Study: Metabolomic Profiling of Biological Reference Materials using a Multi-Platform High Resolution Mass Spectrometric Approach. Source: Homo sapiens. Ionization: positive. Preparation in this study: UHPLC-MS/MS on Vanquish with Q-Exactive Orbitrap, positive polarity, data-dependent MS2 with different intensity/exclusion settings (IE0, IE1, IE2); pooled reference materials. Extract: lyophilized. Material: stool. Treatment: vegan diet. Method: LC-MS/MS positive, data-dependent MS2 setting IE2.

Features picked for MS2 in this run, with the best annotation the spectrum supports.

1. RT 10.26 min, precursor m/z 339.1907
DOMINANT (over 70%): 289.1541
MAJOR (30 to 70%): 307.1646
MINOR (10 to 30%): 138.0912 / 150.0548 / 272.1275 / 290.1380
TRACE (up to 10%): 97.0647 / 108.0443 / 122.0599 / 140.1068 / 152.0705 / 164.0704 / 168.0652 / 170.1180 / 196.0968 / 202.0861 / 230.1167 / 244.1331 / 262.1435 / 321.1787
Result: Tentative composition C17H27N2O5+. Estimated probability 0.51.
Peaks: 307.1646 C16H23N2O4+ (CH4O lost); 290.1380 C16H20NO4+ (CH7NO lost); 289.1541 C16H21N2O3+ (CH6O2 lost); 272.1275 C16H18NO3+ (CH9NO2 lost); 244.1331 C15H18NO2+ (C2H9NO3 lost); 164.0704 C9H10NO2+; 152.0705 C8H10NO2+; 150.0548 C8H8NO2+; 140.1068 C8H14NO+; 138.0912 C8H12NO+; 122.0599 C7H8NO+; 97.0647 C6H9O+

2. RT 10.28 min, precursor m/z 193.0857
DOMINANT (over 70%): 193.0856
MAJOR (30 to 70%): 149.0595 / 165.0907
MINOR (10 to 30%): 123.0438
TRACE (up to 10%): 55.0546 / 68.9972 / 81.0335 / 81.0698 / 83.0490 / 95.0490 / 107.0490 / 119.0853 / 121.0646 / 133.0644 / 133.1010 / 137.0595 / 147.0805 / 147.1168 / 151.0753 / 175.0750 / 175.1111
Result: Composition C11H13O3+; not identified further. Estimated probability 1.00.
Peaks: 193.0856 C11H13O3+ precursor; 175.0750 C11H11O2+ (H2O lost); 165.0907 C10H13O2+ (CO lost); 149.0595 C9H9O2+ (C2H4O lost); 123.0438 C7H7O2+ (C4H6O lost)

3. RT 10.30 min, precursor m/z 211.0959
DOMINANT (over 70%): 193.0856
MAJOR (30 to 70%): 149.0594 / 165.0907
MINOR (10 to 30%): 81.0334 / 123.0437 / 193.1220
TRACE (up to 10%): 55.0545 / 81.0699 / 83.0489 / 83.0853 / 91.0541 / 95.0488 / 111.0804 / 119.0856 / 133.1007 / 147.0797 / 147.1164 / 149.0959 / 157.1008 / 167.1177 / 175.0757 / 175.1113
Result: Likely formula C11H14O4 ([M+H]+, ion C11H15O4+). Estimated probability 0.98.
Peaks: 193.0856 C11H13O3+ (H2O lost); 175.0757 C11H11O2+ (2 H2O lost); 165.0907 C10H13O2+ (CH2O2 lost); 149.0594 C9H9O2+ (C2H6O2 lost); 123.0437 C7H7O2+ (C4H8O2 lost); 111.0804 C7H11O+; 95.0488 C6H7O+; 83.0853 C6H11+; 83.0489 C5H7O+; 81.0699 C6H9+; 81.0334 C5H5O+
Structure candidates for C11H14O4 [M+H]+, most likely first: O=C(O)CCCCc1cc(O)cc(O)c1 (27%); 5-34DiHydroxyPhenylValeric acid, O=C(O)CCCCc1ccc(O)c(O)c1 (13%); not listed (60%)

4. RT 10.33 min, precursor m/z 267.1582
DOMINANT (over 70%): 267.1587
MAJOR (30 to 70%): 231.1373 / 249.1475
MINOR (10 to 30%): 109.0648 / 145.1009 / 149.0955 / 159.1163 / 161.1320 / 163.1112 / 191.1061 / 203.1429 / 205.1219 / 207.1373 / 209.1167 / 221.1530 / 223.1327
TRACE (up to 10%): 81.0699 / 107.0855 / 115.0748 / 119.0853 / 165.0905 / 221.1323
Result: Composition C15H23O4+; not identified further. Estimated probability 1.00.
Peaks: 267.1587 C15H23O4+ precursor; 249.1475 C15H21O3+ (H2O lost); 231.1373 C15H19O2+ (2 H2O lost); 223.1327 C13H19O3+ (C2H4O lost); 221.1530 C14H21O2+ (CH2O2 lost); 209.1167 C12H17O3+ (C3H6O lost); 207.1373 C13H19O2+ (C2H4O2 lost); 205.1219 C13H17O2+ (C2H6O2 lost); 203.1429 C14H19O+ (CH2O2 + H2O lost); 191.1061 C12H15O2+ (C3H8O2 lost); 165.0905 C10H13O2+; 163.1112 C11H15O+; 161.1320 C12H17+; 159.1163 C12H15+; 149.0955 C10H13O+; 145.1009 C11H13+; 119.0853 C9H11+; 115.0748 C6H11O2+; 109.0648 C7H9O+; 107.0855 C8H11+; 81.0699 C6H9+

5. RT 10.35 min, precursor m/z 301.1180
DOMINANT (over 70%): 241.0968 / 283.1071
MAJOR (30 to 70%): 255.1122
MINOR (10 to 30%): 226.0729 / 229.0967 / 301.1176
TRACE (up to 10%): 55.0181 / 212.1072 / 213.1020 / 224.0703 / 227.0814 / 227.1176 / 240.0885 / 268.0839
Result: Likely formula C16H16N2O4 ([M+H]+, ion C16H17N2O4+). Estimated probability 0.92.
Peaks: 301.1176 C16H17N2O4+ precursor; 283.1071 C16H15N2O3+ (H2O lost); 255.1122 C15H15N2O2+ (CH2O2 lost); 241.0968 C14H13N2O2+ (C2H4O2 lost); 229.0967 C13H13N2O2+ (C3H4O2 lost); 226.0729 C13H10N2O2+•
Structure candidates for C16H16N2O4 [M+H]+, most likely first: C=CC1=C(C)C(=CC2=NC(=O)C(CCC(=O)O)=C2C)NC1=O (10%); not listed (90%)

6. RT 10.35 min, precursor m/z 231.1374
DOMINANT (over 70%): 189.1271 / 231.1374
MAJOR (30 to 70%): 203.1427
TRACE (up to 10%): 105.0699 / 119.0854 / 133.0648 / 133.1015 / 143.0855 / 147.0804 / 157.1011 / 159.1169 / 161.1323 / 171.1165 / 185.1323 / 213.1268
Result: Composition C15H19O2+; not identified further. Estimated probability 1.00.
Peaks: 231.1374 C15H19O2+ precursor; 203.1427 C14H19O+ (CO lost); 189.1271 C13H17O+ (C2H2O lost); 185.1323 C14H17+ (CH2O2 lost); 171.1165 C13H15+ (C2H4O2 lost); 161.1323 C12H17+ (C3H2O2 lost)

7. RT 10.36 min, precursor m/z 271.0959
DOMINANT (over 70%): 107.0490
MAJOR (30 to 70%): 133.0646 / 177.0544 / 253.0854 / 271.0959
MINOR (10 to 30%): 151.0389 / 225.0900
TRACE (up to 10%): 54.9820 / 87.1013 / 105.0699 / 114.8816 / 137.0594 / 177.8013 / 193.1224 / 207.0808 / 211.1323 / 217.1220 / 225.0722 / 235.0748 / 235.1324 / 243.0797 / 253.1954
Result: Composition C16H15O4+; not identified further. Estimated probability 1.00.
Peaks: 271.0959 C16H15O4+ precursor; 253.0854 C16H13O3+ (H2O lost); 235.0748 C16H11O2+ (2 H2O lost); 225.0900 C15H13O2+ (CH2O2 lost); 177.0544 C10H9O3+ (C6H6O lost); 151.0389 C8H7O3+; 133.0646 C9H9O+; 107.0490 C7H7O+

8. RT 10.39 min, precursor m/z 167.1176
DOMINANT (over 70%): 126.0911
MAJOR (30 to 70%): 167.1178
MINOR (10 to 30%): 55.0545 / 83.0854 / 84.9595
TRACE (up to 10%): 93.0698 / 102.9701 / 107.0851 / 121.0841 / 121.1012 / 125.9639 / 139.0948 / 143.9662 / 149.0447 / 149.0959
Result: Composition C9H15N2O+; not identified further. Estimated probability 1.00.
Peaks: 167.1178 C9H15N2O+ precursor; 126.0911 C7H12NO+ (C2H3N lost); 83.0854 C6H11+ (C3H4N2O lost); 55.0545 C4H7+

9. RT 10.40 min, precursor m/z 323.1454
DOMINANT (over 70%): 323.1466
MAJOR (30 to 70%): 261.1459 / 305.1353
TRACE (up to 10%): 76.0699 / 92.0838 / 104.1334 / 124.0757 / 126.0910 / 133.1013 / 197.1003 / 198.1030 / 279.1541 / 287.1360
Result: Likely formula C15H24O6 ([M+Na]+, ion C15H24NaO6+). Estimated probability 0.93.
Peaks: 323.1466 C15H24NaO6+ precursor; 305.1353 C15H22NaO5+ (H2O lost); 261.1459 C14H22NaO3+ (CH2O3 lost); 133.1013 C10H13+

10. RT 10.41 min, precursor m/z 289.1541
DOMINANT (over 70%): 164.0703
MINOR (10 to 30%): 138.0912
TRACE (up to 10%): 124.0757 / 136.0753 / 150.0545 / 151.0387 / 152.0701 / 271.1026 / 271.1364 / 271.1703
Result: Composition C16H21N2O3+; not identified further. Estimated probability 1.00.
Peaks: 164.0703 C9H10NO2+; 152.0701 C8H10NO2+; 138.0912 C8H12NO+; 136.0753 C8H10NO+

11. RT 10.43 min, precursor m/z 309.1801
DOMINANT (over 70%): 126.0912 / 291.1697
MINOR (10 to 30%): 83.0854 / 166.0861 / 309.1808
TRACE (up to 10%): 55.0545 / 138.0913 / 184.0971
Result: Best formula C16H24N2O4 as [M+H]+; not identified further.
Peaks: 309.1808 C16H25N2O4+ precursor; 291.1697 C16H23N2O3+ (H2O lost); 184.0971 C9H14NO3+; 166.0861 C9H12NO2+; 126.0912 C7H12NO+; 83.0854 C6H11+; 55.0545 C4H7+

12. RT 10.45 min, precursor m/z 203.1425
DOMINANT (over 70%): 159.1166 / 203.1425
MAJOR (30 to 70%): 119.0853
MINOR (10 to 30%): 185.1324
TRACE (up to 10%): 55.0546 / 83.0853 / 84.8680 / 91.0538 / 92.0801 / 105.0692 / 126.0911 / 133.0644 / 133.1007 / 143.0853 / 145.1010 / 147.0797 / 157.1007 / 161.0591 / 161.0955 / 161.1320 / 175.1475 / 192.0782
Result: Composition C14H19O+; not identified further. Estimated probability 0.99.
Peaks: 203.1425 C14H19O+ precursor; 185.1324 C14H17+ (H2O lost); 175.1475 C13H19+ (CO lost); 159.1166 C12H15+ (C2H4O lost); 145.1010 C11H13+ (C3H6O lost); 143.0853 C11H11+ (C3H8O lost); 119.0853 C9H11+ (C5H8O lost)

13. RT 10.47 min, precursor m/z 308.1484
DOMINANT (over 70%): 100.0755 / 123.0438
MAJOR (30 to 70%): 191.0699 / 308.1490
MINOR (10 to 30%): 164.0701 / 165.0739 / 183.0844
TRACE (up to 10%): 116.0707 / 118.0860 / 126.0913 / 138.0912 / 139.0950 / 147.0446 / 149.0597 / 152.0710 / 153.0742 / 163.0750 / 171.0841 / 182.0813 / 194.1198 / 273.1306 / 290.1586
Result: Composition C16H22NO5+; not identified further. Estimated probability 0.98.
Peaks: 308.1490 C16H22NO5+ precursor; 191.0699 C11H11O3+; 182.0813 C9H12NO3+; 164.0701 C9H10NO2+; 163.0750 C10H11O2+; 149.0597 C9H9O2+; 138.0912 C8H12NO+; 123.0438 C7H7O2+; 118.0860 C5H12NO2+; 100.0755 C5H10NO+

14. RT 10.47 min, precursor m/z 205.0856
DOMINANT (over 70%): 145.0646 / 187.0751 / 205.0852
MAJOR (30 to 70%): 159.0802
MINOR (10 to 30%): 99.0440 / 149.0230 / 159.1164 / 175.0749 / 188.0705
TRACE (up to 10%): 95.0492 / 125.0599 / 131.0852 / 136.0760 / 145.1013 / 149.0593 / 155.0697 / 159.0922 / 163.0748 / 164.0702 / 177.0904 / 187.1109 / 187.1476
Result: Composition C12H13O3+; not identified further. Estimated probability 1.00.
Peaks: 205.0852 C12H13O3+ precursor; 187.0751 C12H11O2+ (H2O lost); 177.0904 C11H13O2+ (CO lost); 175.0749 C11H11O2+ (CH2O lost); 163.0748 C10H11O2+ (C2H2O lost); 159.0802 C11H11O+ (CH2O2 lost); 155.0697 C8H11O3+ (C4H2 lost); 149.0593 C9H9O2+ (C3H4O lost); 149.0230 C8H5O3+ (C4H8 lost); 145.0646 C10H9O+ (C2H4O2 lost); 131.0852 C10H11+ (C2H2O3 lost); 125.0599 C7H9O2+ (C5H4O lost); 99.0440 C5H7O2+; 95.0492 C6H7O+
Structure candidates for C12H12O3 [M+H]+, most likely first: 3-(3-oxo-1,2-dihydroinden-5-yl)propanoic acid, O=C(O)CCc1ccc2c(c1)C(=O)CC2 (4%); 2-(6-methyl-3-oxo-1,2-dihydroinden-1-yl)acetic acid, Cc1ccc2c(c1)C(CC(=O)O)CC2=O (4%); 2-(5-methyl-3-oxo-1,2-dihydroinden-1-yl)acetic acid, Cc1ccc2c(c1)C(=O)CC2CC(=O)O (3%); not listed (89%)

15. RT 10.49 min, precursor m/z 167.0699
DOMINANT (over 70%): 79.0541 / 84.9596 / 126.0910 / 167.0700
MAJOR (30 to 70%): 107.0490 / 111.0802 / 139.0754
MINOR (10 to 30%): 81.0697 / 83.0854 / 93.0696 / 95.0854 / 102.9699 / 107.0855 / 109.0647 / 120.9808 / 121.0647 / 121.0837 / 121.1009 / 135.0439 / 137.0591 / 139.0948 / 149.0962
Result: Composition C9H11O3+; not identified further. Estimated probability 1.00.
Peaks: 167.0700 C9H11O3+ precursor; 139.0754 C8H11O2+ (CO lost); 137.0591 C8H9O2+ (CH2O lost); 135.0439 C8H7O2+ (CH4O lost); 121.0647 C8H9O+ (CH2O2 lost); 111.0802 C7H11O+ (C2O2 lost); 109.0647 C7H9O+ (C2H2O2 lost); 107.0490 C7H7O+ (C2H4O2 lost); 95.0854 C7H11+ (C2O3 lost); 93.0696 C7H9+ (C2H2O3 lost); 83.0854 C6H11+ (C3O3 lost); 81.0697 C6H9+ (C3H2O3 lost); 79.0541 C6H7+ (C3H4O3 lost)

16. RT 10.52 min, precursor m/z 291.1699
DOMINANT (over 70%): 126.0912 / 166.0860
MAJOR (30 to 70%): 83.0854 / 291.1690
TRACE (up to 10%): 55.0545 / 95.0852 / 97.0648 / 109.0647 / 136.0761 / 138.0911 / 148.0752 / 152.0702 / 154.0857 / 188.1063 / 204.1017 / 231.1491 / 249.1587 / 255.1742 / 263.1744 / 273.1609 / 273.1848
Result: Tentative composition C16H23N2O3+. Estimated probability 0.68.
Peaks: 291.1690 C16H23N2O3+ precursor; 231.1491 C14H19N2O+ (C2H4O2 lost); 166.0860 C9H12NO2+; 138.0911 C8H12NO+; 126.0912 C7H12NO+; 83.0854 C6H11+; 55.0545 C4H7+

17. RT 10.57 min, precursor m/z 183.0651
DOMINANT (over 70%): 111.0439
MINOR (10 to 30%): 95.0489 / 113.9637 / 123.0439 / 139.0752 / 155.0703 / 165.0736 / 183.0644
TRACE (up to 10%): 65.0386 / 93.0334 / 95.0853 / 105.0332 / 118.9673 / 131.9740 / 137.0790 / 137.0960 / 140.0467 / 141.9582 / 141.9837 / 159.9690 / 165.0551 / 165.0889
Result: Likely formula C9H10O4 ([M+H]+, ion C9H11O4+). Estimated probability 0.98.
Peaks: 183.0644 C9H11O4+ precursor; 165.0551 C9H9O3+ (H2O lost); 155.0703 C8H11O3+ (CO lost); 139.0752 C8H11O2+ (CO2 lost); 123.0439 C7H7O2+ (C2H4O2 lost); 111.0439 C6H7O2+ (C3H4O2 lost); 105.0332 C7H5O+ (C2H6O3 lost); 95.0489 C6H7O+ (C3H4O3 lost); 93.0334 C6H5O+ (C3H6O3 lost)

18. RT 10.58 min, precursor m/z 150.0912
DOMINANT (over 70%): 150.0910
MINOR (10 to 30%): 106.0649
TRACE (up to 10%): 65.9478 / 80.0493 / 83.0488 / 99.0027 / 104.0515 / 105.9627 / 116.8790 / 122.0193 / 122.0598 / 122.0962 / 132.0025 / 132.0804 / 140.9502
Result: Composition C9H12NO+; not identified further. Estimated probability 1.00.
Peaks: 150.0910 C9H12NO+ precursor; 132.0804 C9H10N+ (H2O lost); 122.0962 C8H12N+ (CO lost); 122.0598 C7H8NO+ (C2H4 lost); 106.0649 C7H8N+ (C2H4O lost); 83.0488 C5H7O+ (C4H5N lost); 80.0493 C5H6N+ (C4H6O lost)

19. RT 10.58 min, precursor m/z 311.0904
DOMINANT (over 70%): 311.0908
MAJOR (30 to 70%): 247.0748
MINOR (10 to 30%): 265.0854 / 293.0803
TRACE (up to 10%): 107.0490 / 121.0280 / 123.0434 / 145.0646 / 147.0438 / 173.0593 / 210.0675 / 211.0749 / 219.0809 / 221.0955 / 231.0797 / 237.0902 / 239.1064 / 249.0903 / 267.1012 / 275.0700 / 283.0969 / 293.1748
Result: Likely formula C18H14O5 ([M+H]+, ion C18H15O5+). Estimated probability 0.95.
Peaks: 311.0908 C18H15O5+ precursor; 293.0803 C18H13O4+ (H2O lost); 267.1012 C17H15O3+ (CO2 lost); 265.0854 C17H13O3+ (CH2O2 lost); 249.0903 C17H13O2+ (CH2O3 lost); 247.0748 C17H11O2+ (CH2O2 + H2O lost); 237.0902 C16H13O2+ (C2H2O3 lost); 221.0955 C16H13O+ (C2H2O4 lost); 211.0749 C14H11O2+; 145.0646 C10H9O+; 107.0490 C7H7O+

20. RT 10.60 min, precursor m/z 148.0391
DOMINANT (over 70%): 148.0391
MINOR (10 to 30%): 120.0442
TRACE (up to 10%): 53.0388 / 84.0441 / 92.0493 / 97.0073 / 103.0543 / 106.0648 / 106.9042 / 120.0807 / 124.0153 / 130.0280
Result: Composition C8H6NO2+; not identified further. Estimated probability 0.96.
Peaks: 148.0391 C8H6NO2+ precursor; 120.0442 C7H6NO+ (CO lost); 92.0493 C6H6N+ (C2O2 lost)
Structure candidates for C8H5NO2 [M+H]+, most likely first: Isatin, O=C1C(O)=Nc2ccccc21 (15%); 4-Cyanobenzoic acid, N#Cc1ccc(C(=O)O)cc1 (4%); not listed (81%)

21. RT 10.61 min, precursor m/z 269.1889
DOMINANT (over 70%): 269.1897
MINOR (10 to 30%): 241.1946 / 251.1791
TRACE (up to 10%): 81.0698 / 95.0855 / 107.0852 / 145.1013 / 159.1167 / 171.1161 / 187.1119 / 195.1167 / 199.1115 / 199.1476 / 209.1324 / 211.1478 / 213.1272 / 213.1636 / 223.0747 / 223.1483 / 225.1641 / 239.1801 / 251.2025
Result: Composition C19H25O+; not identified further. Estimated probability 1.00.
Peaks: 269.1897 C19H25O+ precursor; 251.1791 C19H23+ (H2O lost); 241.1946 C18H25+ (CO lost); 239.1801 C18H23+ (CH2O lost); 225.1641 C17H21+ (C2H4O lost); 223.1483 C17H19+ (C2H6O lost); 213.1636 C16H21+ (C3H4O lost); 213.1272 C15H17O+ (C4H8 lost); 211.1478 C16H19+ (C3H6O lost); 209.1324 C16H17+ (C3H8O lost); 199.1476 C15H19+ (C4H6O lost); 199.1115 C14H15O+ (C5H10 lost); 195.1167 C15H15+ (C4H10O lost); 187.1119 C13H15O+ (C6H10 lost); 171.1161 C13H15+ (C6H10O lost); 159.1167 C12H15+; 145.1013 C11H13+; 107.0852 C8H11+; 95.0855 C7H11+; 81.0698 C6H9+

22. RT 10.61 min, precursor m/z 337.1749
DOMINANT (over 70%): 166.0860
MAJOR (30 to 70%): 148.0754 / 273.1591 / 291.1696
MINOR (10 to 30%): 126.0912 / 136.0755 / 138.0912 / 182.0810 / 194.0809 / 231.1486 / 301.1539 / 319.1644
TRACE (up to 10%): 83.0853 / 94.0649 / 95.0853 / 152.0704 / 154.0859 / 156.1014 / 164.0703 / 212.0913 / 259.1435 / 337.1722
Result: Likely formula C17H24N2O5 ([M+H]+, ion C17H25N2O5+). Estimated probability 0.84.
Peaks: 337.1722 C17H25N2O5+ precursor; 319.1644 C17H23N2O4+ (H2O lost); 301.1539 C17H21N2O3+ (2 H2O lost); 291.1696 C16H23N2O3+ (CH2O2 lost); 273.1591 C16H21N2O2+ (CH2O2 + H2O lost); 259.1435 C15H19N2O2+ (C2H6O3 lost); 231.1486 C14H19N2O+; 212.0913 C10H14NO4+; 194.0809 C10H12NO3+; 182.0810 C9H12NO3+; 166.0860 C9H12NO2+; 164.0703 C9H10NO2+; 154.0859 C8H12NO2+; 152.0704 C8H10NO2+; 148.0754 C9H10NO+; 138.0912 C8H12NO+; 136.0755 C8H10NO+; 126.0912 C7H12NO+

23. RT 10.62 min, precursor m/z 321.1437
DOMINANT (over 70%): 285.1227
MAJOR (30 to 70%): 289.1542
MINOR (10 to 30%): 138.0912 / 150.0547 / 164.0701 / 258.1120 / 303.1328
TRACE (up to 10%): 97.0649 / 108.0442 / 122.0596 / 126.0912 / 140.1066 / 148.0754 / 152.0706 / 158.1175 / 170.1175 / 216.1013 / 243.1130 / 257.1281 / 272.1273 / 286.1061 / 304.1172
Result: Likely formula C16H20N2O5 ([M+H]+, ion C16H21N2O5+). Estimated probability 0.74.
Peaks: 304.1172 C16H18NO5+ (NH3 lost); 303.1328 C16H19N2O4+ (H2O lost); 285.1227 C16H17N2O3+ (2 H2O lost); 258.1120 C15H16NO3+ (CH5NO2 lost); 257.1281 C15H17N2O2+ (CH2O2 + H2O lost); 243.1130 C14H15N2O2+ (C2H6O3 lost); 170.1175 C9H16NO2+; 164.0701 C9H10NO2+; 152.0706 C8H10NO2+; 150.0547 C8H8NO2+; 140.1066 C8H14NO+; 138.0912 C8H12NO+; 126.0912 C7H12NO+; 122.0596 C7H8NO+; 97.0649 C6H9O+

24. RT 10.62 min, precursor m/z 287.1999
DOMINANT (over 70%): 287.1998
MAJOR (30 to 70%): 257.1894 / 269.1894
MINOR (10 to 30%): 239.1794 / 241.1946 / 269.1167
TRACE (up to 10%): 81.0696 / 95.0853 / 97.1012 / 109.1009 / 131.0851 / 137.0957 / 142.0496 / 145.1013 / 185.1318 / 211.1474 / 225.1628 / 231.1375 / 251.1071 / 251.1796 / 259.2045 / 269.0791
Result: Composition C19H27O2+; not identified further. Estimated probability 1.00.
Peaks: 287.1998 C19H27O2+ precursor; 269.1894 C19H25O+ (H2O lost); 259.2045 C18H27O+ (CO lost); 257.1894 C18H25O+ (CH2O lost); 251.1796 C19H23+ (2 H2O lost); 241.1946 C18H25+ (CH2O2 lost); 239.1794 C18H23+ (CH4O2 lost); 231.1375 C15H19O2+ (C4H8 lost); 225.1628 C17H21+ (C2H6O2 lost); 211.1474 C16H19+ (C3H8O2 lost); 185.1318 C14H17+; 145.1013 C11H13+; 137.0957 C9H13O+; 131.0851 C10H11+; 109.1009 C8H13+; 97.1012 C7H13+; 95.0853 C7H11+; 81.0696 C6H9+

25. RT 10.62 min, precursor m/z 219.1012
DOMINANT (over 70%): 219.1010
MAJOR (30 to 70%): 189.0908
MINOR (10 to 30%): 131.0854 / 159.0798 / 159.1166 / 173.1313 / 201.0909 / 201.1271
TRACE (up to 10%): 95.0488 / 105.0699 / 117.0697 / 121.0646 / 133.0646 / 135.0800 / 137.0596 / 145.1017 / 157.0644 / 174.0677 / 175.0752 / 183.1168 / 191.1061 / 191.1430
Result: Composition C13H15O3+; not identified further. Estimated probability 0.99.
Peaks: 219.1010 C13H15O3+ precursor; 201.0909 C13H13O2+ (H2O lost); 191.1061 C12H15O2+ (CO lost); 189.0908 C12H13O2+ (CH2O lost); 175.0752 C11H11O2+ (C2H4O lost); 174.0677 C11H10O2+•; 159.0798 C11H11O+ (C2H4O2 lost); 157.0644 C11H9O+ (C2H6O2 lost); 145.1017 C11H13+ (C2H2O3 lost); 137.0596 C8H9O2+ (C5H6O lost); 135.0800 C9H11O+ (C4H4O2 lost); 133.0646 C9H9O+ (C4H6O2 lost); 131.0854 C10H11+ (C3H4O3 lost); 121.0646 C8H9O+ (C5H6O2 lost); 117.0697 C9H9+; 105.0699 C8H9+; 95.0488 C6H7O+
Structure candidates for C13H16O4 [M+H-H2O]+, most likely first: COc1cc(C2OCC3COCC32)ccc1O (21%); COc1ccc(C2OCC3COCC32)cc1O (4%); not listed (75%)
